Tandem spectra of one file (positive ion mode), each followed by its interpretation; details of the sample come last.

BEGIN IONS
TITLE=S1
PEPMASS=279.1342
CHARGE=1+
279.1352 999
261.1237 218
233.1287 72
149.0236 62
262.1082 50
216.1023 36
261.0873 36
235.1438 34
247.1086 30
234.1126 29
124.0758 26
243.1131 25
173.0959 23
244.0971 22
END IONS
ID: The ion is C14H19N2O4+. Elutes at 146 s.
Assigned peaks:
- 124.0758 = C7H10NO+
- 149.0236 = C8H5O3+
- 173.0959 = C12H13O+
- 216.1023 = C13H14NO2+
- 233.1287 = C13H17N2O2+
- 234.1126 = C13H16NO3+
- 235.1438 = C13H19N2O2+
- 243.1131 = C14H15N2O2+
- 244.0971 = C14H14NO3+
- 247.1086 = C13H15N2O3+
- 261.1237 = C14H17N2O3+
- 262.1082 = C14H16NO4+
- 279.1352 = C14H19N2O4+ (precursor)

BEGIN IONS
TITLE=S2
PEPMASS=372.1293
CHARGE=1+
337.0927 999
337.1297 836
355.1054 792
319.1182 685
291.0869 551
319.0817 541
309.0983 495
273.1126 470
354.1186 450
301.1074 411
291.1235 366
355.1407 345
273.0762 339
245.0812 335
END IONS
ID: The ion is C16H22NO9+. Elutes at 140 s.
Assigned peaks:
- 245.0812 = C14H13O4+
- 273.0762 = C15H13O5+
- 291.0869 = C15H15O6+
- 319.0817 = C16H15O7+
- 337.0927 = C16H17O8+
- 354.1186 = C16H20NO8+

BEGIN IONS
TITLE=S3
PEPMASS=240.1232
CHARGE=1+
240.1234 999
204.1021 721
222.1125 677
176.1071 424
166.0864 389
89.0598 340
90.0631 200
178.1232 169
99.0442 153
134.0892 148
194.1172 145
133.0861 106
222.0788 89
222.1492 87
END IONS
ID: Likely formula C12H17NO4 ([M+H]+, ion C12H18NO4+). Elutes at 146 s.
Assigned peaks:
- 89.0598 = C4H9O2+
- 99.0442 = C5H7O2+
- 133.0861 = C6H13O3+
- 166.0864 = C9H12NO2+
- 176.1071 = C11H14NO+
- 178.1232 = C11H16NO+
- 194.1172 = C11H16NO2+
- 204.1021 = C12H14NO2+
- 222.1125 = C12H16NO3+
- 240.1234 = C12H18NO4+ (precursor)

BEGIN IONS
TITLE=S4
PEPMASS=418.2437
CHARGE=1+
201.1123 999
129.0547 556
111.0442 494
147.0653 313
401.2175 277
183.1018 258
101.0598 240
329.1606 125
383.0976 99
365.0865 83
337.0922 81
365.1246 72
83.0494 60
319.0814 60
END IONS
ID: The ion is C20H36NO8+. Elutes at 141 s.
Assigned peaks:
- 83.0494 = C5H7O+
- 101.0598 = C5H9O2+
- 111.0442 = C6H7O2+
- 129.0547 = C6H9O3+
- 147.0653 = C6H11O4+
- 183.1018 = C10H15O3+
- 201.1123 = C10H17O4+
- 329.1606 = C16H25O7+
- 401.2175 = C20H33O8+

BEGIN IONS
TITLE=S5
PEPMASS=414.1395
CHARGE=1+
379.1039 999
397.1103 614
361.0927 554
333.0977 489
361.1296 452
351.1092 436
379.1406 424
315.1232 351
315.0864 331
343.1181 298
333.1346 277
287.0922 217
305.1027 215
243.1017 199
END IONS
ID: Likely formula C18H20O10 ([M+NH4]+, ion C18H24NO10+). Elutes at 148 s.
Assigned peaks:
- 243.1017 = C15H15O3+
- 287.0922 = C16H15O5+
- 305.1027 = C16H17O6+
- 315.0864 = C17H15O6+
- 333.0977 = C17H17O7+
- 361.0927 = C18H17O8+
- 379.1039 = C18H19O9+

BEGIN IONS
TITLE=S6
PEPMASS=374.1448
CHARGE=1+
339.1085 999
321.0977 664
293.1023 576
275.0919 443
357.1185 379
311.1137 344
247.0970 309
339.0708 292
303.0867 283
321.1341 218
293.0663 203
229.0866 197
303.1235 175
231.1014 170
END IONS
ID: Likely formula C16H20O9 ([M+NH4]+, ion C16H24NO9+). Elutes at 131 s.
Assigned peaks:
- 229.0866 = C14H13O3+
- 231.1014 = C14H15O3+
- 247.0970 = C14H15O4+
- 275.0919 = C15H15O5+
- 293.0663 = C14H13O7+
- 293.1023 = C15H17O6+
- 303.0867 = C16H15O6+
- 311.1137 = C15H19O7+
- 321.0977 = C16H17O7+
- 339.1085 = C16H19O8+
- 357.1185 = C16H21O9+

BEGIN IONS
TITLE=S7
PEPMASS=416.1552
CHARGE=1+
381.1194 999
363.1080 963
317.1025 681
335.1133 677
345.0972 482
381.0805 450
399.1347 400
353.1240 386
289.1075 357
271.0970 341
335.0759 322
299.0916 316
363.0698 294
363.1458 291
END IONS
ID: Likely formula C18H22O10 ([M+NH4]+, ion C18H26NO10+). Elutes at 143 s.
Assigned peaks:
- 271.0970 = C16H15O4+
- 289.1075 = C16H17O5+
- 299.0916 = C17H15O5+
- 317.1025 = C17H17O6+
- 335.0759 = C16H15O8+
- 335.1133 = C17H19O7+
- 345.0972 = C18H17O7+
- 353.1240 = C17H21O8+
- 363.1080 = C18H19O8+
- 381.1194 = C18H21O9+

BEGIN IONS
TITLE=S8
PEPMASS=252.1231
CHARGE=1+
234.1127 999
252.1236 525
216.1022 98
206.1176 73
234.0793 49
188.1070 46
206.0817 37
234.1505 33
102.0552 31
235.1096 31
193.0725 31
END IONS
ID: Likely formula C13H17NO4 ([M+H]+, ion C13H18NO4+). Elutes at 142 s.
Assigned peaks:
- 188.1070 = C12H14NO+
- 206.1176 = C12H16NO2+
- 216.1022 = C13H14NO2+
- 234.1127 = C13H16NO3+
- 252.1236 = C13H18NO4+ (precursor)

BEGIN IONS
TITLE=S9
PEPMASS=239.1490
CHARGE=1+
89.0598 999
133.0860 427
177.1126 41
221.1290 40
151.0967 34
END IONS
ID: The ion is C10H23O6+. Likely class: Organooxygen compounds. Elutes at 146 s.
Assigned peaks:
- 89.0598 = C4H9O2+
- 133.0860 = C6H13O3+
- 177.1126 = C8H17O4+

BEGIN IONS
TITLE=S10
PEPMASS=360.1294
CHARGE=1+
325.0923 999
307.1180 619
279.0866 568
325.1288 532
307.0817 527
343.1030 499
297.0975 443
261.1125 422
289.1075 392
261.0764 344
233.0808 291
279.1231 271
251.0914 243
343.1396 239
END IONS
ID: Likely formula C15H18O9 ([M+NH4]+, ion C15H22NO9+). Elutes at 135 s.
Assigned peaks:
- 233.0808 = C13H13O4+
- 251.0914 = C13H15O5+
- 261.0764 = C14H13O5+
- 279.0866 = C14H15O6+
- 297.0975 = C14H17O7+
- 307.0817 = C15H15O7+
- 325.0923 = C15H17O8+
- 343.1030 = C15H19O9+

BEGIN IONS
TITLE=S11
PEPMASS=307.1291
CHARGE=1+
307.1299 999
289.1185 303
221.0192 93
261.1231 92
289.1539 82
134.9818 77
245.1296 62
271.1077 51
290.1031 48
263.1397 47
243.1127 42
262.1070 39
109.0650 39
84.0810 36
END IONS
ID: Tentative composition C15H19N2O5+. Elutes at 141 s.
Assigned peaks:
- 84.0810 = C5H10N+
- 109.0650 = C7H9O+
- 221.0192 = C9H5N2O5+
- 243.1127 = C14H15N2O2+
- 245.1296 = C14H17N2O2+
- 261.1231 = C14H17N2O3+
- 262.1070 = C14H16NO4+
- 263.1397 = C14H19N2O3+
- 271.1077 = C15H15N2O3+
- 289.1185 = C15H17N2O4+
- 290.1031 = C15H16NO5+
- 307.1299 = C15H19N2O5+ (precursor)

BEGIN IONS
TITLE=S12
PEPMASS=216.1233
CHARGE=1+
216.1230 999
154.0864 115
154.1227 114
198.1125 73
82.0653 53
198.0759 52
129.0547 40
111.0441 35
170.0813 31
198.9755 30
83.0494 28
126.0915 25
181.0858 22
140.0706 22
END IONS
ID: Likely formula C10H17NO4 ([M+H]+, ion C10H18NO4+). Elutes at 138 s.
Assigned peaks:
- 82.0653 = C5H8N+
- 83.0494 = C5H7O+
- 111.0441 = C6H7O2+
- 126.0915 = C7H12NO+
- 129.0547 = C6H9O3+
- 140.0706 = C7H10NO2+
- 154.0864 = C8H12NO2+
- 154.1227 = C9H16NO+
- 170.0813 = C8H12NO3+
- 181.0858 = C10H13O3+
- 198.1125 = C10H16NO3+
- 216.1230 = C10H18NO4+ (precursor)

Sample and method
Source given for the study: environmental samples
Mass spectrometer: Q Exactive
Study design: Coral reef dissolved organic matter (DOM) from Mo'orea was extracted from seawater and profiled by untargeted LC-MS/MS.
Setting: coral reef, Mo'orea
Material: seawater DOM (PPL extract)
Method: Q Exactive LC-MS/MS, PPL extract
Dataset: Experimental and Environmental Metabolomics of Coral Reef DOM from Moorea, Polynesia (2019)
